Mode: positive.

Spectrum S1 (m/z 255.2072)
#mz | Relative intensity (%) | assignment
55.055 | 29 | C4H7+
67.053 | 65 | C5H7+ loss of C9H20N2O2
81.069 | 76 | C6H9+ loss of C8H18N2O2
83.083 | 60 | C6H11+ loss of C8H16N2O2
91.051 | 12 | C2H7N2O2+ loss of C12H20
95.085 | 100 | C7H11+ loss of C7H16N2O2
99.081 | 18 | C6H11O+ loss of C8H16N2O
105.069 | 8 | C8H9+ loss of C6H18N2O2
107.087 | 15 | C8H11+ loss of C6H16N2O2
108.075 | 9 | 
109.096 | 18 | 
111.075 | 19 | 
119.084 | 72 | C9H11+ loss of C5H16N2O2
123.119 | 14 | 
133.095 | 16 | 
135.111 | 11 | C5H15N2O2+ loss of C9H12
141.083 | 6 | 
147.122 | 8 | 
151.143 | 9 | 
165.164 | 20 | C12H21+ loss of C2H6N2O2
175.150 | 26 | C13H19+ loss of CH8N2O2
228.190 | 20 | 
Assignment: Tentative composition C14H27N2O2+. Estimated probability 0.84. RT 1291 s.

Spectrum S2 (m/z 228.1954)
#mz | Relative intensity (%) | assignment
55.055 | 8 | C4H7+ loss of C9H19NO2
67.054 | 35 | C5H7+ loss of C8H19NO2
67.085 | 4 | 
69.069 | 100 | C5H9+ loss of C8H17NO2
71.046 | 22 | 
81.070 | 42 | C6H9+ loss of C7H17NO2
83.087 | 57 | C6H11+ loss of C7H15NO2
93.070 | 25 | C7H9+ loss of C6H17NO2
95.087 | 52 | C7H11+ loss of C6H15NO2
97.062 | 14 | 
97.100 | 20 | C7H13+ loss of C6H13NO2
107.090 | 8 | 
109.103 | 64 | 
110.067 | 11 | 
123.117 | 18 | C9H15+ loss of C4H11NO2
126.086 | 16 | 
133.104 | 5 | 
147.121 | 8 | 
151.143 | 6 | 
173.125 | 10 | 
175.148 | 11 | C13H19+ loss of 2 H2O + NH3
193.160 | 4 | 
Assignment: Ion formula C13H26NO2+; adduct and structure open. Class: Fatty Acyls. Estimated probability 1.00. RT 1300 s.

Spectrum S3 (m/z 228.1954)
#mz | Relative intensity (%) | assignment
55.055 | 85 | C4H7+ loss of C9H19NO2
67.054 | 25 | C5H7+ loss of C8H19NO2
69.071 | 6 | C5H9+ loss of C8H17NO2
71.047 | 13 | C4H7O+ loss of C9H19NO
81.069 | 100 | C6H9+ loss of C7H17NO2
83.086 | 31 | C6H11+ loss of C7H15NO2
85.066 | 7 | C5H9O+ loss of C8H17NO
93.065 | 19 | 
95.085 | 95 | C7H11+ loss of C6H15NO2
97.062 | 16 | 
97.102 | 71 | C7H13+ loss of C6H13NO2
99.078 | 8 | 
105.065 | 10 | 
107.082 | 30 | 
109.100 | 98 | C8H13+ loss of C5H13NO2
111.079 | 5 | C7H11O+ loss of C6H15NO
119.086 | 15 | C9H11+ loss of C4H15NO2
123.114 | 9 | 
133.100 | 17 | C10H13+ loss of C3H13NO2
137.095 | 17 | 
151.145 | 11 | 
175.148 | 54 | C13H19+ loss of 2 H2O + NH3
Assignment: Ion formula C13H26NO2+; adduct and structure open. Estimated probability 1.00. RT 1312 s.

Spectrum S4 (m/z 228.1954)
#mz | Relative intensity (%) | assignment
55.054 | 45 | C4H7+ loss of C9H19NO2
67.057 | 60 | 
69.069 | 62 | C5H9+ loss of C8H17NO2
79.054 | 21 | C6H7+ loss of C7H19NO2
81.068 | 33 | C6H9+ loss of C7H17NO2
83.087 | 47 | C6H11+ loss of C7H15NO2
93.071 | 19 | C7H9+ loss of C6H17NO2
95.086 | 99 | C7H11+ loss of C6H15NO2
97.065 | 38 | C6H9O+ loss of C7H17NO
97.100 | 34 | C7H13+ loss of C6H13NO2
99.045 | 11 | C5H7O2+ loss of C8H19N
109.062 | 16 | 
109.101 | 100 | C8H13+ loss of C5H13NO2
111.120 | 8 | 
120.081 | 14 | C8H10N+ loss of C5H16O2
121.101 | 13 | C9H13+ loss of C4H13NO2
133.101 | 20 | C10H13+ loss of C3H13NO2
137.091 | 13 | 
147.112 | 47 | 
158.105 | 11 | 
165.123 | 8 | 
175.148 | 42 | C13H19+ loss of 2 H2O + NH3
Assignment: Ion formula C13H26NO2+; adduct and structure open. Estimated probability 1.00. RT 1314 s.

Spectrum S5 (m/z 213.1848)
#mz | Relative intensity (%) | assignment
55.056 | 38 | 
57.031 | 15 | 
57.069 | 100 | C4H9+ loss of C9H16O2
69.067 | 48 | 
71.082 | 20 | 
81.070 | 73 | C6H9+ loss of C7H16O2
83.047 | 73 | C5H7O+ loss of C8H18O
85.064 | 17 | C5H9O+ loss of C8H16O
94.071 | 16 | 
95.088 | 94 | 
97.099 | 17 | C7H13+ loss of C6H12O2
99.082 | 15 | C6H11O+ loss of C7H14O
107.085 | 18 | C8H11+ loss of C5H14O2
109.099 | 67 | 
109.863 | 11 | 
123.117 | 67 | C9H15+ loss of C4H10O2
137.132 | 19 | C10H17+ loss of C3H8O2
213.184 | 29 | C13H25O2+ (precursor)
Assignment: Ion formula C13H25O2+; adduct and structure open. Estimated probability 0.93. RT 1324 s.
Possible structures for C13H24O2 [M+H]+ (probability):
  tridecane-2,3-dione, CCCCCCCCCCC(=O)C(C)=O 14%
  4,8-dimethyl-undecane-3,7-diene-1,11-diol, CC(=CCCO)CCC=C(C)CCCO 4%
  something else 82%

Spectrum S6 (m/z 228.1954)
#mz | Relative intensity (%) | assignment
55.055 | 38 | C4H7+ loss of C9H19NO2
57.071 | 6 | C4H9+ loss of C9H17NO2
67.055 | 33 | C5H7+ loss of C8H19NO2
69.070 | 14 | C5H9+ loss of C8H17NO2
71.086 | 5 | C5H11+ loss of C8H15NO2
81.071 | 37 | C6H9+ loss of C7H17NO2
83.049 | 3 | 
83.086 | 31 | C6H11+ loss of C7H15NO2
93.069 | 7 | C7H9+ loss of C6H17NO2
95.085 | 100 | C7H11+ loss of C6H15NO2
97.064 | 5 | C6H9O+ loss of C7H17NO
97.103 | 16 | C7H13+ loss of C6H13NO2
107.087 | 8 | C8H11+ loss of C5H15NO2
109.101 | 47 | C8H13+ loss of C5H13NO2
119.084 | 7 | C9H11+ loss of C4H15NO2
123.114 | 6 | 
133.099 | 13 | C10H13+ loss of C3H13NO2
135.115 | 8 | C10H15+ loss of C3H11NO2
149.133 | 7 | C11H17+ loss of C2H9NO2
175.147 | 16 | C13H19+ loss of 2 H2O + NH3
Assignment: Ion formula C13H26NO2+; adduct and structure open. Estimated probability 1.00. RT 1325 s.

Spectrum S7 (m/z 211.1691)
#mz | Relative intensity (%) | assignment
55.055 | 55 | C4H7+ loss of C9H16O2
67.053 | 100 | C5H7+ loss of C8H16O2
69.070 | 62 | C5H9+ loss of C8H14O2
79.052 | 12 | C6H7+ loss of C7H16O2
81.071 | 47 | C6H9+ loss of C7H14O2
83.087 | 21 | C6H11+ loss of C7H12O2
95.086 | 91 | C7H11+ loss of C6H12O2
105.066 | 7 | 
109.095 | 5 | 
111.075 | 14 | 
119.082 | 42 | 
149.123 | 7 | 
190.060 | 10 | 
193.073 | 16 | 
Assignment: Ion formula C13H23O2+; adduct and structure open. Estimated probability 1.00. RT 1330 s.

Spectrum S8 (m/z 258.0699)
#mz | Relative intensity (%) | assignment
60.982 | 2 | 
61.012 | 11 | C2H5S+ loss of C11H7N3O
76.013 | 6 | 
155.058 | 8 | C10H7N2+ loss of C3H5NOS
171.066 | 3 | 
181.072 | 9 | 
182.069 | 4 | C11H8N3+ loss of C2H4OS
188.040 | 7 | 
198.064 | 7 | C11H8N3O+ loss of C2H4S
209.820 | 2 | 
210.065 | 62 | C12H8N3O+ loss of CH4S
214.030 | 2 | 
215.053 | 17 | 
216.034 | 3 | 
242.038 | 17 | C12H8N3OS+ loss of CH4
243.048 | 44 | 
258.070 | 100 | C13H12N3OS+ (precursor)
Assignment: Ion C13H12N3OS+, likely [M+H]+ of C13H11N3OS; structure open. Estimated probability 0.93. RT 1341 s.

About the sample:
Organism: Nocardia sp.
Instrument: 6530A Q-TOF LC/MS
Strain: CC227C
Latitude and longitude as deposited: 26.59 N, 102.03 W
Dataset: Mexican Actinobacterial Isolates
Keywords: Streptomyces, Nocardia, Natural products
